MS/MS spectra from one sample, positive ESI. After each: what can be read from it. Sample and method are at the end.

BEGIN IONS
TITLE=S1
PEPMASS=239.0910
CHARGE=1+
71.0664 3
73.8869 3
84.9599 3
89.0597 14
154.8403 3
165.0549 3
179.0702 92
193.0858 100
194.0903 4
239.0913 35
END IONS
Likely formula C12H14O5 ([M+H]+, ion C12H15O5+). Estimated probability 0.96. Eluted at 4.0 min.
Candidates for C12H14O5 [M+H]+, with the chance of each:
  3-carboxy-4-methyl-5-propylene-2-furanpropanoic acid, CC=Cc1oc(CCC(=O)O)c(C(=O)O)c1C, p=35%
  3,4-dimethyl-5-carboxyethyl-2-furanacrylic acid, Cc1c(C=CC(=O)O)oc(CCC(=O)O)c1C, p=14%
  CC1=CC(=O)C(CC(=O)O)(CC(=O)O)C(C)=C1, p=4%
  CC1=CC=C(C)C(CC(=O)O)(CC(=O)O)C1=O, p=3%
  not listed, p=44%
Peak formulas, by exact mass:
  89.0597 C4H9O2+ loss of C8H6O3
  179.0702 C10H11O3+ loss of C2H4O2
  193.0858 C11H13O3+ loss of CH2O2
  239.0913 C12H15O5+ precursor

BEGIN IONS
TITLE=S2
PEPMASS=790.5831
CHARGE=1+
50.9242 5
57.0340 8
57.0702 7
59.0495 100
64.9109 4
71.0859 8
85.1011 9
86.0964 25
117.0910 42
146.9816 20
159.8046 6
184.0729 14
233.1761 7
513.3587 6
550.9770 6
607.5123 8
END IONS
The ion is C39H84NO14+. Likely class: Organooxygen compounds. Estimated probability 0.96. Eluted at 7.2 min.
Peak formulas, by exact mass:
  57.0340 C3H5O+
  57.0702 C4H9+
  59.0495 C3H7O+
  71.0859 C5H11+
  85.1011 C6H13+
  117.0910 C6H13O2+
  184.0729 C9H12O4+•
  607.5123 C34H71O8+ loss of C5H13NO6

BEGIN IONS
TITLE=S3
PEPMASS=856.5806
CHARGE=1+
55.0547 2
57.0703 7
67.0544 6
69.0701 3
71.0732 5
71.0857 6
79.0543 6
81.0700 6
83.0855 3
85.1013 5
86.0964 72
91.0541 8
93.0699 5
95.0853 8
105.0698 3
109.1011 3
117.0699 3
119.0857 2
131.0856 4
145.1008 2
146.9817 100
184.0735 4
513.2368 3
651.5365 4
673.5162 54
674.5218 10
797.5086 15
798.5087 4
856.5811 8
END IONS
Likely formula C48H84NO8P ([M+Na]+, ion C48H84NNaO8P+). Likely class: Glycerophospholipids. Estimated probability 0.90. Eluted at 8.9 min.
Peak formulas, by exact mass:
  57.0703 C4H9+
  67.0544 C5H7+
  71.0857 C5H11+
  79.0543 C6H7+
  81.0700 C6H9+
  85.1013 C6H13+
  86.0964 C5H12N+
  91.0541 C7H7+
  93.0699 C7H9+
  95.0853 C7H11+
  146.9817 C2H5NaO4P+
  797.5086 C45H75NaO8P+ loss of C3H9N
  856.5811 C48H84NNaO8P+ precursor

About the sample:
Organism: Homo sapiens
Acquired on: Q Exactive
Dose: dilution factor 25
Method: Kinetex 1.3 um C18
Material: serum (NIST SRM 1950)
Extract: 80% ethanol
Title: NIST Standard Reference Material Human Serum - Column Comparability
